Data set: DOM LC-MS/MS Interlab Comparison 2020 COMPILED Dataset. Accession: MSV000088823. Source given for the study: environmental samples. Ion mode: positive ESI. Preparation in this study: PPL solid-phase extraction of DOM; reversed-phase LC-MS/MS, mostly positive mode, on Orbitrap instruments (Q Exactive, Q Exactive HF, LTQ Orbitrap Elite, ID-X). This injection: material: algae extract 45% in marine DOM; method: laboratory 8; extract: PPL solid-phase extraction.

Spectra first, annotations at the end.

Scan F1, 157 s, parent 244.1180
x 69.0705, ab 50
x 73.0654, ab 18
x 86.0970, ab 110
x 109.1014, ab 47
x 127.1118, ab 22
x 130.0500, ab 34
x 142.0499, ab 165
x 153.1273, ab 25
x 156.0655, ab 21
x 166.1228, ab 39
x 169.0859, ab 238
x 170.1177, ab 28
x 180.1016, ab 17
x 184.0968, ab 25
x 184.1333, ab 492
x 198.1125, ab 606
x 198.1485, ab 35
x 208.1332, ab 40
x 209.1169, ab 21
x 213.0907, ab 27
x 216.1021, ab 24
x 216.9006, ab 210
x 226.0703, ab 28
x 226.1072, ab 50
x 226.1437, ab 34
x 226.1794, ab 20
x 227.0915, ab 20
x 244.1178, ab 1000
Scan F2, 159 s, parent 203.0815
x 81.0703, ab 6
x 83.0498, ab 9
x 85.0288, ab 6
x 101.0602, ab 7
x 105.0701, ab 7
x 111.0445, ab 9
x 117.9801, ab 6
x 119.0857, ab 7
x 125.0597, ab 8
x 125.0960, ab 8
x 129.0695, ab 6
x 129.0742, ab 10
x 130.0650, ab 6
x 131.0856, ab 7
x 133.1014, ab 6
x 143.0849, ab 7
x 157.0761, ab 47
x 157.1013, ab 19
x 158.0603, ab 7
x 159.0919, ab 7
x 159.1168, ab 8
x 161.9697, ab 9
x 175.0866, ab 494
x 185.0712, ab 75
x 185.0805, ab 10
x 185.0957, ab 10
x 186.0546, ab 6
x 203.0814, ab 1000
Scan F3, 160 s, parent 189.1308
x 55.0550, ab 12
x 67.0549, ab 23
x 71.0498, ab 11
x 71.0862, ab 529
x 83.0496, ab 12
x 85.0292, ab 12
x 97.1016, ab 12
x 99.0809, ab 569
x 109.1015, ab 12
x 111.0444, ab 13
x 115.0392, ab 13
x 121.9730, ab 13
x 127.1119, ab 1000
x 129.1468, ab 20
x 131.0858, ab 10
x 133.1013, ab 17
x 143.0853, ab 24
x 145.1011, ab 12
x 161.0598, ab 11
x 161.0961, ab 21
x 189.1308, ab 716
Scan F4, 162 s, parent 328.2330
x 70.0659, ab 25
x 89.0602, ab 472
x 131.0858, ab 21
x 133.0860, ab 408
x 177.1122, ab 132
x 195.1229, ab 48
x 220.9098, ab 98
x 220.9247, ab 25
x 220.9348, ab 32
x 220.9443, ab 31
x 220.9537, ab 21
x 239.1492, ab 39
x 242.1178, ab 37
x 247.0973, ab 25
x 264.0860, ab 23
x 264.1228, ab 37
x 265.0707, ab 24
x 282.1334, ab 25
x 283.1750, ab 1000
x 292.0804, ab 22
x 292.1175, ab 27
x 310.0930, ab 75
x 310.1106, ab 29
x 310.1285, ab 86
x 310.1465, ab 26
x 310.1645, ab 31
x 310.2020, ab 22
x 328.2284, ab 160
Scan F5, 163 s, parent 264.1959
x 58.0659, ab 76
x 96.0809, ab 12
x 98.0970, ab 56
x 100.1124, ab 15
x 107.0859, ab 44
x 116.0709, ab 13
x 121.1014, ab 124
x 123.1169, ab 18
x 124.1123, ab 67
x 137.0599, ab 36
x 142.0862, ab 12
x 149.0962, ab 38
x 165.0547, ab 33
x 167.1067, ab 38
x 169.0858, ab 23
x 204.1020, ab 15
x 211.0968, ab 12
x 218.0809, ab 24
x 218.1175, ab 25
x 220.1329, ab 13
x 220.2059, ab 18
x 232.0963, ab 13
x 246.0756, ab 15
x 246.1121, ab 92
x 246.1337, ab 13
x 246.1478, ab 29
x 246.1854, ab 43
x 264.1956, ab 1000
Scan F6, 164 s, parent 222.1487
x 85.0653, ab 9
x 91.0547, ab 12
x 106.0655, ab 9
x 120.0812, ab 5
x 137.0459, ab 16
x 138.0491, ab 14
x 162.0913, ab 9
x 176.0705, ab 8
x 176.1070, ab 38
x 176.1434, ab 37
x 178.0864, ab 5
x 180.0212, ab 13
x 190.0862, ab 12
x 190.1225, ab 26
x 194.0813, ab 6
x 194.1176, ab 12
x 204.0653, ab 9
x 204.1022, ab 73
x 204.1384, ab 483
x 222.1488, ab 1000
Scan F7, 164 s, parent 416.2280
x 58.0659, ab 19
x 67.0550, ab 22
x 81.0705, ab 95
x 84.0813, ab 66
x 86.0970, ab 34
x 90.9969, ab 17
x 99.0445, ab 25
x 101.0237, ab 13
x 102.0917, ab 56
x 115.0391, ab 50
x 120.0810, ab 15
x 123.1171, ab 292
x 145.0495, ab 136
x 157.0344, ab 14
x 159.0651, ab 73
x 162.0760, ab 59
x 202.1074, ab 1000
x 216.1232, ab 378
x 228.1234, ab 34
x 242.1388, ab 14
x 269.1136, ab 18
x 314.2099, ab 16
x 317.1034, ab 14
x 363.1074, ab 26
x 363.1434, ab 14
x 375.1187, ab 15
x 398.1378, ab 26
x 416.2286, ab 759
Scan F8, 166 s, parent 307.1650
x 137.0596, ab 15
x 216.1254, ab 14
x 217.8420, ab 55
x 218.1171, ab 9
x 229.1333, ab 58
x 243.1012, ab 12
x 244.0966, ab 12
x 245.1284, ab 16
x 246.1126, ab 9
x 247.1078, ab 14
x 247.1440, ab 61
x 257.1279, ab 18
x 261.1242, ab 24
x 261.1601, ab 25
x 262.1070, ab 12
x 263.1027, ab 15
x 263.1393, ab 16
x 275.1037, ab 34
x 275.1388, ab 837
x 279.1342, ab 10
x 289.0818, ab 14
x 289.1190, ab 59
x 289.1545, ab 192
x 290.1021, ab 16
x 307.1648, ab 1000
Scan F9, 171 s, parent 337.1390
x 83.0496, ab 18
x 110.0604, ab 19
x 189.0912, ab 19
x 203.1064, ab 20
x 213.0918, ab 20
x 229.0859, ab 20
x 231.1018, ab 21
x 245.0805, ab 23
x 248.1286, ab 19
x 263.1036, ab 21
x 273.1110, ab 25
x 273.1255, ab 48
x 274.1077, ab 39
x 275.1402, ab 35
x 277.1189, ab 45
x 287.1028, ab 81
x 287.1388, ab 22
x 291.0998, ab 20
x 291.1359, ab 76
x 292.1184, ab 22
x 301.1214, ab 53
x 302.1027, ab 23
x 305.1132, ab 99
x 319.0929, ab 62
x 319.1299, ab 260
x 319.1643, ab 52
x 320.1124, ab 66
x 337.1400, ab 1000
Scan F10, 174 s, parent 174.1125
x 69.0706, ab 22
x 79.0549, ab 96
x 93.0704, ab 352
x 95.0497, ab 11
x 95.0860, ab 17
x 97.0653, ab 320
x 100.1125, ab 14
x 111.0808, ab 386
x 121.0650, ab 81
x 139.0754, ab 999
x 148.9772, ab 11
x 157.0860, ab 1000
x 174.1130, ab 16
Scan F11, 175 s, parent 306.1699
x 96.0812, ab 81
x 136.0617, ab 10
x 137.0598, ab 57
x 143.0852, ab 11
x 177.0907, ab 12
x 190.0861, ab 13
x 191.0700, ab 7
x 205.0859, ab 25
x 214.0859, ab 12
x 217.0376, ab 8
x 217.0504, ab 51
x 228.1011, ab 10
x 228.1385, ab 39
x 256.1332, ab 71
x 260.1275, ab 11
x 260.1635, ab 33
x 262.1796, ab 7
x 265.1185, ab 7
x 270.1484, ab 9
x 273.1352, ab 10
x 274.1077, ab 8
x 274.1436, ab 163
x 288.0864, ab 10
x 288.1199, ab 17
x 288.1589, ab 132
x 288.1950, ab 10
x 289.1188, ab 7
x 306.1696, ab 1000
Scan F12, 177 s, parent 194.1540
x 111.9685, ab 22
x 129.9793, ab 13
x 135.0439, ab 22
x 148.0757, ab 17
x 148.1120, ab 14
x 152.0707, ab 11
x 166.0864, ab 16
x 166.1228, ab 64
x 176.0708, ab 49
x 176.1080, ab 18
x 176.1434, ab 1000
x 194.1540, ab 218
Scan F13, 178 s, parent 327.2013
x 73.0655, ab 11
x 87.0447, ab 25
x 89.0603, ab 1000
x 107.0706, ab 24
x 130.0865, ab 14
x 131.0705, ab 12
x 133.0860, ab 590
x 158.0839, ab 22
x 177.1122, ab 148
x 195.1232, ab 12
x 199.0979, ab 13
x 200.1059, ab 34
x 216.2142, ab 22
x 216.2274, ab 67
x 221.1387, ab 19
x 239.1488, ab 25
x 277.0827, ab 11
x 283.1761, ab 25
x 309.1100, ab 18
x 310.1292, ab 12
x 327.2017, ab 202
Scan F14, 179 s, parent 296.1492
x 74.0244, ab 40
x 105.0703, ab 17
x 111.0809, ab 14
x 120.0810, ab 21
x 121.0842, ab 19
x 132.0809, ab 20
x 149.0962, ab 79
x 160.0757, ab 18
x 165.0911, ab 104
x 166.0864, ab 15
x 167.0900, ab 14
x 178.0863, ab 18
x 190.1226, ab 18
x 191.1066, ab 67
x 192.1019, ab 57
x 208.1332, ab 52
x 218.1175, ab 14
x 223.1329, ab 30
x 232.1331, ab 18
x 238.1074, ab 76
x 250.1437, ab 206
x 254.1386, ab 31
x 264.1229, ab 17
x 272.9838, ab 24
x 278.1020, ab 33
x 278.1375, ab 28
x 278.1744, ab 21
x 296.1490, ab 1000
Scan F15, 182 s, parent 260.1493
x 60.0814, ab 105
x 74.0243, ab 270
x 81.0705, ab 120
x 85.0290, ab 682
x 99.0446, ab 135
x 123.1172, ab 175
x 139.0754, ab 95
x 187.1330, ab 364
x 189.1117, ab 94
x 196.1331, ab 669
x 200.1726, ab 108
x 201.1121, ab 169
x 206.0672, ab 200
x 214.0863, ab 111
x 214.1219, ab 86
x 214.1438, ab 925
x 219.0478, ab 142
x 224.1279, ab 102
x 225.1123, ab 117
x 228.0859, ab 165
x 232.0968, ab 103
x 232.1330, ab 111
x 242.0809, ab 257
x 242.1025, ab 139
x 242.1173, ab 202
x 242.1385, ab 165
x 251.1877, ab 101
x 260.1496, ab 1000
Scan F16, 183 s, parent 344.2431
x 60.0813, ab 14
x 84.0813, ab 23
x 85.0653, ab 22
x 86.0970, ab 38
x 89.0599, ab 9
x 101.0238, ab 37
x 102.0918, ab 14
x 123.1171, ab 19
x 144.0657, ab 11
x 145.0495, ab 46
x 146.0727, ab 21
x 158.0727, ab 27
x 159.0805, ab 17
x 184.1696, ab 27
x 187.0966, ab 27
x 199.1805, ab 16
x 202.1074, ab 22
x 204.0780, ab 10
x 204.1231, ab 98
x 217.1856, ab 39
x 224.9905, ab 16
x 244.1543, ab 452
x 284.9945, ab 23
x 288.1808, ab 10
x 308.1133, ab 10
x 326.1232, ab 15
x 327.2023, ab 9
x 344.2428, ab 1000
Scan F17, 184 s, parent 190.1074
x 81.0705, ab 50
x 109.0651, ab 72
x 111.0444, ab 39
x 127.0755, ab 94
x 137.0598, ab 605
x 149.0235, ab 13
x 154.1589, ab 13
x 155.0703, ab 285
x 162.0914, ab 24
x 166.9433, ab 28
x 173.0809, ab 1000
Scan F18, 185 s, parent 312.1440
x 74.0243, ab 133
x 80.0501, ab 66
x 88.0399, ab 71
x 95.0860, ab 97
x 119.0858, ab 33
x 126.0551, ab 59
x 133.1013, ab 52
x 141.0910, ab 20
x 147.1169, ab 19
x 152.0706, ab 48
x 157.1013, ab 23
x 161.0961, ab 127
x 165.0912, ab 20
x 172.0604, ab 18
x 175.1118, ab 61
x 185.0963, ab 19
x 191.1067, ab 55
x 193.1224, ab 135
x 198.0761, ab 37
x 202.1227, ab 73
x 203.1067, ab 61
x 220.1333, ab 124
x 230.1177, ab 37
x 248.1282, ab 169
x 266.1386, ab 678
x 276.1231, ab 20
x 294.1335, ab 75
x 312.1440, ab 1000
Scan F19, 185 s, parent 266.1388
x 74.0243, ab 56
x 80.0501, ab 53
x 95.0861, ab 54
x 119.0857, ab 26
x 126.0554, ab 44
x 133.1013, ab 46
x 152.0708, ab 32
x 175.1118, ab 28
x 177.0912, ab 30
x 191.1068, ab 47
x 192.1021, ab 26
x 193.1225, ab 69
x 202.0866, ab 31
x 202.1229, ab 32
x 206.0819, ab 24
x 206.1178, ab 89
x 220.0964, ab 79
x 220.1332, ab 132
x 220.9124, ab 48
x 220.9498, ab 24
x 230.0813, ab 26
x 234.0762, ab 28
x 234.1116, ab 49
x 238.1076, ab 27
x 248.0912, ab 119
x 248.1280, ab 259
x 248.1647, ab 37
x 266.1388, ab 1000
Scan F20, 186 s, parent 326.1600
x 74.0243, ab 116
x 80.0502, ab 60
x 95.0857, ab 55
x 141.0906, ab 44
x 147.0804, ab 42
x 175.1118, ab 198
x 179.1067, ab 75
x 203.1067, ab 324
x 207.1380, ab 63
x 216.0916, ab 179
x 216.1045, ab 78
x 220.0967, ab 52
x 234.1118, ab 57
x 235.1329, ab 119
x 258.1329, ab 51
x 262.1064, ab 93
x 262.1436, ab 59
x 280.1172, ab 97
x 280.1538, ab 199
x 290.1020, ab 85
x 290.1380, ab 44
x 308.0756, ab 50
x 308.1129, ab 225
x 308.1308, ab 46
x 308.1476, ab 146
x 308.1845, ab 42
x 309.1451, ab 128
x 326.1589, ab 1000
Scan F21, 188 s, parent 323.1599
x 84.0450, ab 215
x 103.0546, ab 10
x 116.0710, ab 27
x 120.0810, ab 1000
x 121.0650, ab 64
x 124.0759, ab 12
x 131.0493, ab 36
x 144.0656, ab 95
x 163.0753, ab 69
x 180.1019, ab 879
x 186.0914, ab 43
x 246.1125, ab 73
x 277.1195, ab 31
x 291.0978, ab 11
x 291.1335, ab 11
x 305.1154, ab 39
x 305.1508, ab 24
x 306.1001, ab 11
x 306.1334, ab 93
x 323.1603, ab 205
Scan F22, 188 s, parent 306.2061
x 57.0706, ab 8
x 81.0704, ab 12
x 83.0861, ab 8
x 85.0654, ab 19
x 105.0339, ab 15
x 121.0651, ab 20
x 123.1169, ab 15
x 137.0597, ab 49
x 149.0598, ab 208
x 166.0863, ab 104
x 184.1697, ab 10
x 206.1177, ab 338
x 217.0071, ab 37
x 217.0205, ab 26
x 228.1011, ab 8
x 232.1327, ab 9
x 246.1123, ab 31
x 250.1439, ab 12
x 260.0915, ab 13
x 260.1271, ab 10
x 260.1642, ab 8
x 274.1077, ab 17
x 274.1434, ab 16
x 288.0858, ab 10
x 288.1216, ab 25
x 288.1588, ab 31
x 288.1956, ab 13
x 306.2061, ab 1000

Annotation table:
F1 (244.1180): Ion formula C11H18NO5+; adduct and structure open. Likely class: Carboxylic acids and derivatives.
Fragment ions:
  69.0705: C5H9+
  86.0970: C5H12N+
  109.1014: C8H13+
  130.0500: C5H8NO3+
  142.0499: C6H8NO3+
  153.1273: C10H17O+ (CHNO4 lost)
  166.1228: C10H16NO+ (CH2O4 lost)
  169.0859: C9H13O3+ (C2H5NO2 lost)
  170.1177: C9H16NO2+ (C2H2O3 lost)
  184.0968: C9H14NO3+ (C2H4O2 lost)
  198.1125: C10H16NO3+ (CH2O2 lost)
  226.1072: C11H16NO4+ (H2O lost)
  244.1178: C11H18NO5+ (precursor)
F2 (203.0815): Ion formula C11H11N2O2+; adduct and structure open. Confidence 1.00.
Fragment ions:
  157.0761: C10H9N2+ (CH2O2 lost)
  175.0866: C10H11N2O+ (CO lost)
  185.0712: C11H9N2O+ (H2O lost)
  203.0814: C11H11N2O2+ (precursor)
F3 (189.1308): Likely formula C10H21OS ([M]+, ion C10H21OS+). Confidence 0.93.
Possible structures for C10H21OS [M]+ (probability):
  CCCCCC(=O)CC[S+](C)C (in silico) 22%
  not listed 78%
Fragment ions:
  71.0862: C5H11+
  99.0809: C6H11O+ (C4H10S lost)
  127.1119: C8H15O+ (C2H6S lost)
  189.1308: C10H21OS+ (precursor)
F4 (328.2330): Likely formula C14H30O7 ([M+NH4]+, ion C14H34NO7+). Confidence 0.94.
Fragment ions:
  89.0602: C4H9O2+
  133.0860: C6H13O3+
  177.1122: C8H17O4+
  195.1229: C8H19O5+
  283.1750: C12H27O7+ (C2H7N lost)
F5 (264.1959): Ion formula C16H26NO2+; adduct and structure open.
Fragment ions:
  58.0659: C3H8N+
  96.0809: C6H10N+
  98.0970: C6H12N+
  100.1124: C6H14N+
  107.0859: C8H11+
  116.0709: C5H10NO2+
  121.1014: C9H13+
  123.1169: C9H15+
  124.1123: C8H14N+
  137.0599: C8H9O2+
  142.0862: C7H12NO2+
  149.0962: C10H13O+
  167.1067: C10H15O2+ (C6H11N lost)
  220.1329: C13H18NO2+ (C3H8 lost)
  220.2059: C15H26N+ (CO2 lost)
  246.1854: C16H24NO+ (H2O lost)
  264.1956: C16H26NO2+ (precursor)
F6 (222.1487): Ion formula C13H20NO2+; adduct and structure open. Confidence 0.99.
Fragment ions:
  176.1070: C11H14NO+ (C2H6O lost)
  176.1434: C12H18N+ (CH2O2 lost)
  190.1225: C12H16NO+ (CH4O lost)
  204.1384: C13H18NO+ (H2O lost)
  222.1488: C13H20NO2+ (precursor)
F7 (416.2280): Likely formula C20H33NO8 ([M+H]+, ion C20H34NO8+).
Possible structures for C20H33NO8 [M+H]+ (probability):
  COC(=O)CCC(=O)OC1CC(C)(C)N(CCOC(=O)CCC(=O)O)C(C)(C)C1 (in silico) 21%
  not listed 79%
Fragment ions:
  81.0705: C6H9+
  84.0813: C5H10N+
  102.0917: C5H12NO+
  115.0391: C5H7O3+
  123.1171: C9H15+
  145.0495: C6H9O4+
  159.0651: C7H11O4+
  162.0760: C6H12NO4+
  202.1074: C9H16NO4+
  216.1232: C10H18NO4+
  416.2286: C20H34NO8+ (precursor)
F8 (307.1650): Likely formula C16H22N2O4 ([M+H]+, ion C16H23N2O4+). Confidence 0.75.
Fragment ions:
  229.1333: C14H17N2O+ (C2H6O3 lost)
  247.1440: C14H19N2O2+ (C2H4O2 lost)
  275.1388: C15H19N2O3+ (CH4O lost)
  289.1545: C16H21N2O3+ (H2O lost)
  307.1648: C16H23N2O4+ (precursor)
F9 (337.1390): Ion formula C16H21N2O6+; adduct and structure open. Confidence 0.99.
Fragment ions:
  83.0496: C5H7O+
  110.0604: C6H8NO+
  189.0912: C12H13O2+
  203.1064: C13H15O2+
  213.0918: C14H13O2+
  229.0859: C14H13O3+
  231.1018: C14H15O3+
  245.0805: C14H13O4+ (C2H8N2O2 lost)
  248.1286: C14H18NO3+ (C2H3NO3 lost)
  263.1036: C13H15N2O4+ (C3H6O2 lost)
  274.1077: C15H16NO4+ (CH5NO2 lost)
  275.1402: C15H19N2O3+ (CH2O3 lost)
  277.1189: C14H17N2O4+ (C2H4O2 lost)
  287.1028: C15H15N2O4+ (CH6O2 lost)
  292.1184: C15H18NO5+ (CH3NO lost)
  302.1027: C16H16NO5+ (H2O + NH3 lost)
  305.1132: C15H17N2O5+ (CH4O lost)
  319.1299: C16H19N2O5+ (H2O lost)
  320.1124: C16H18NO6+ (NH3 lost)
  337.1400: C16H21N2O6+ (precursor)
F10 (174.1125): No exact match. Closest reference: gamma-Octanolactone, CCCCC1CCC(=O)O1 ([M+NH4]+ 160.1332), shifted by +13.9793 (+O -H2). Ion C8H16NO3+, neutral C8H12O3. Suggests CH2 oxidized to a carbonyl. The formula is firmer than the structure.
Fragment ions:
  69.0706: C5H9+
  79.0549: C6H7+ (C2H9NO3 lost)
  95.0497: C6H7O+ (C2H9NO2 lost)
  97.0653: C6H9O+ (C2H7NO2 lost)
  111.0808: C7H11O+ (CH5NO2 lost)
  121.0650: C8H9O+ (2 H2O + NH3 lost)
  139.0754: C8H11O2+ (H2O + NH3 lost)
  157.0860: C8H13O3+ (NH3 lost)
  174.1130: C8H16NO3+ (precursor)
F11 (306.1699): Likely formula C17H23NO4 ([M+H]+, ion C17H24NO4+).
Fragment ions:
  96.0812: C6H10N+
  136.0617: C4H10NO4+
  137.0598: C8H9O2+
  143.0852: C11H11+
  177.0907: C11H13O2+
  190.0861: C11H12NO2+
  191.0700: C11H11O3+
  205.0859: C12H13O3+
  228.1385: C15H18NO+ (C2H6O3 lost)
  256.1332: C16H18NO2+ (CH6O2 lost)
  260.1275: C15H18NO3+ (C2H6O lost)
  262.1796: C16H24NO2+ (CO2 lost)
  270.1484: C17H20NO2+ (2 H2O lost)
  274.1436: C16H20NO3+ (CH4O lost)
  288.1589: C17H22NO3+ (H2O lost)
  306.1696: C17H24NO4+ (precursor)
F12 (194.1540): Likely formula C12H19NO ([M+H]+, ion C12H20NO+). Confidence 0.98.
Possible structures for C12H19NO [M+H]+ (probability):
  Etafedrine, CCN(C)C(C)C(O)c1ccccc1 15%
  2-(methylamino)-1-(4-propan-2-ylphenyl)ethanol, CNCC(O)c1ccc(C(C)C)cc1 6%
  2-(butylamino)-1-phenylethanol, CCCCNCC(O)c1ccccc1 3%
  not listed 76%
Fragment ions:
  166.1228: C10H16NO+ (C2H4 lost)
  176.1434: C12H18N+ (H2O lost)
  194.1540: C12H20NO+ (precursor)
F13 (327.2013): Ion formula C14H31O8+; adduct and structure open. Likely class: Organooxygen compounds.
Fragment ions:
  89.0603: C4H9O2+
  133.0860: C6H13O3+
  177.1122: C8H17O4+
  327.2017: C14H31O8+ (precursor)
F14 (296.1492): Likely formula C15H21NO5 ([M+H]+, ion C15H22NO5+). Confidence 0.88.
Fragment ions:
  74.0244: C2H4NO2+
  105.0703: C8H9+
  111.0809: C7H11O+
  120.0810: C8H10N+
  132.0809: C9H10N+
  149.0962: C10H13O+
  160.0757: C10H10NO+
  165.0911: C10H13O2+
  166.0864: C9H12NO2+
  178.0863: C10H12NO2+
  190.1226: C12H16NO+
  191.1066: C12H15O2+
  192.1019: C11H14NO2+
  208.1332: C12H18NO2+ (C3H4O3 lost)
  218.1175: C13H16NO2+ (C2H6O3 lost)
  223.1329: C13H19O3+ (C2H3NO2 lost)
  232.1331: C14H18NO2+ (CH2O2 + H2O lost)
  238.1074: C12H16NO4+ (C3H6O lost)
  250.1437: C14H20NO3+ (CH2O2 lost)
  254.1386: C13H20NO4+ (C2H2O lost)
  264.1229: C14H18NO4+ (CH4O lost)
  296.1490: C15H22NO5+ (precursor)
F15 (260.1493): Level 3: CAR 5:1;O | C12H21NO5 | [M+H]+.
Fragment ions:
  60.0814: C3H10N+
  74.0243: C2H4NO2+
  81.0705: C6H9+
  85.0290: C4H5O2+
  99.0446: C5H7O2+
  123.1172: C9H15+
  139.0754: C8H11O2+
  187.1330: C10H19O3+ (C2H3NO2 lost)
  189.1117: C9H17O4+ (C3H5NO lost)
  196.1331: C11H18NO2+ (CH2O2 + H2O lost)
  201.1121: C10H17O4+ (C2H5NO lost)
  214.1438: C11H20NO3+ (CH2O2 lost)
  224.1279: C12H18NO3+ (2 H2O lost)
  225.1123: C12H17O4+ (H2O + NH3 lost)
  242.1385: C12H20NO4+ (H2O lost)
  260.1496: C12H22NO5+ (precursor)
F16 (344.2431): Likely formula C18H33NO5 ([M+H]+, ion C18H34NO5+).
Possible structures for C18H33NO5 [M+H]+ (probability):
  CC(C)OC(=O)CCC(=O)OCCN1C(C)(C)CC(O)CC1(C)C (in silico) 8%
  COC(C)C(=O)CCC(=O)OCCN1C(C)(C)CC(O)CC1(C)C 6%
  CCCOC(=O)CCC(=O)OCCN1C(C)(C)CC(O)CC1(C)C (in silico) 4%
  not listed 82%
Fragment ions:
  84.0813: C5H10N+
  85.0653: C5H9O+
  86.0970: C5H12N+
  101.0238: C4H5O3+
  123.1171: C9H15+
  145.0495: C6H9O4+
  184.1696: C11H22NO+
  187.0966: C9H15O4+
  202.1074: C9H16NO4+
  204.1231: C9H18NO4+
  244.1543: C12H22NO4+
  344.2428: C18H34NO5+ (precursor)
F17 (190.1074): Ion formula C8H16NO4+; adduct and structure open. Confidence 1.00.
Fragment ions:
  81.0705: C6H9+
  109.0651: C7H9O+ (CH7NO3 lost)
  127.0755: C7H11O2+ (CH5NO2 lost)
  137.0598: C8H9O2+ (2 H2O + NH3 lost)
  155.0703: C8H11O3+ (H2O + NH3 lost)
  173.0809: C8H13O4+ (NH3 lost)
F18 (312.1440): [M+H]+, C15H21NO6, C(=O)(O)C(C)C=CC=C(C)C1CNC(C(=O)O)C1CC(=O)O, 3-Pyrrolidineacetic acid, 2-carboxy-4-[(1Z,3E,5R)-5-carboxy-1-methyl-1,3-hexadien-1-yl]-, (2S,3S,4S)- [level 2].
Fragment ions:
  74.0243: C2H4NO2+
  80.0501: C5H6N+
  88.0399: C3H6NO2+
  95.0860: C7H11+
  119.0858: C9H11+
  126.0551: C6H8NO2+
  133.1013: C10H13+
  147.1169: C11H15+
  152.0706: C8H10NO2+
  157.1013: C12H13+
  161.0961: C11H13O+
  165.0912: C10H13O2+
  172.0604: C7H10NO4+ (*C1CNC(C(=O)O)C1CC(=O)O)
  175.1118: C12H15O+
  185.0963: C13H13O+
  191.1067: C12H15O2+
  193.1224: C12H17O2+
  198.0761: C9H12NO4+
  202.1227: C13H16NO+
  203.1067: C13H15O2+
  220.1333: C13H18NO2+ (C2H4O4 lost)
  230.1177: C14H16NO2+ (CH6O4 lost)
  248.1282: C14H18NO3+ (CH2O2 + H2O lost)
  266.1386: C14H20NO4+ (CH2O2 lost)
  276.1231: C15H18NO4+ (2 H2O lost)
  294.1335: C15H20NO5+ (H2O lost)
  312.1440: C15H22NO6+ (precursor)
F19 (266.1388): Ion formula C14H20NO4+; adduct and structure open.
Fragment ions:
  74.0243: C2H4NO2+
  80.0501: C5H6N+
  95.0861: C7H11+
  119.0857: C9H11+
  126.0554: C6H8NO2+
  133.1013: C10H13+
  152.0708: C8H10NO2+
  175.1118: C12H15O+ (C2H5NO3 lost)
  177.0912: C11H13O2+ (C3H7NO2 lost)
  191.1068: C12H15O2+ (C2H5NO2 lost)
  192.1021: C11H14NO2+ (C3H6O2 lost)
  193.1225: C12H17O2+ (C2H3NO2 lost)
  202.0866: C12H12NO2+ (C2H8O2 lost)
  202.1229: C13H16NO+ (CH2O2 + H2O lost)
  206.0819: C11H12NO3+ (C3H8O lost)
  206.1178: C12H16NO2+ (C2H4O2 lost)
  220.0964: C12H14NO3+ (C2H6O lost)
  220.1332: C13H18NO2+ (CH2O2 lost)
  238.1076: C12H16NO4+ (C2H4 lost)
  248.1280: C14H18NO3+ (H2O lost)
  266.1388: C14H20NO4+ (precursor)
F20 (326.1600): Likely formula C16H23NO6 ([M+H]+, ion C16H24NO6+). Likely class: Carboxylic acids and derivatives.
Fragment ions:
  74.0243: C2H4NO2+
  80.0502: C5H6N+
  95.0857: C7H11+
  141.0906: C8H13O2+
  147.0804: C10H11O+
  175.1118: C12H15O+
  179.1067: C11H15O2+
  203.1067: C13H15O2+
  207.1380: C13H19O2+
  220.0967: C12H14NO3+
  235.1329: C14H19O3+ (C2H5NO3 lost)
  262.1436: C15H20NO3+ (CH2O2 + H2O lost)
  280.1538: C15H22NO4+ (CH2O2 lost)
  326.1589: C16H24NO6+ (precursor)
F21 (323.1599): Ion formula C16H23N2O5+; adduct and structure open. Likely class: Carboxylic acids and derivatives. Confidence 1.00.
Fragment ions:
  84.0450: C4H6NO+
  120.0810: C8H10N+
  121.0650: C8H9O+
  144.0656: C6H10NO3+
  163.0753: C10H11O2+
  180.1019: C10H14NO2+
  186.0914: C12H12NO+
  246.1125: C14H16NO3+ (C2H7NO2 lost)
  306.1334: C16H20NO5+ (NH3 lost)
  323.1603: C16H23N2O5+ (precursor)
F22 (306.2061): Likely formula C18H27NO3 ([M+H]+, ion C18H28NO3+). Likely class: Benzene and substituted derivatives. Confidence 0.95.
Possible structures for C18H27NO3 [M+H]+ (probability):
  CC1(C)CC(O)CC(C)(C)N1CCOC(=O)c1ccccc1 (in silico) 20%
  not listed 80%
Fragment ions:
  85.0654: C5H9O+
  105.0339: C7H5O+
  121.0651: C8H9O+
  123.1169: C9H15+
  137.0597: C8H9O2+
  149.0598: C9H9O2+
  166.0863: C9H12NO2+
  206.1177: C12H16NO2+
  306.2061: C18H28NO3+ (precursor)
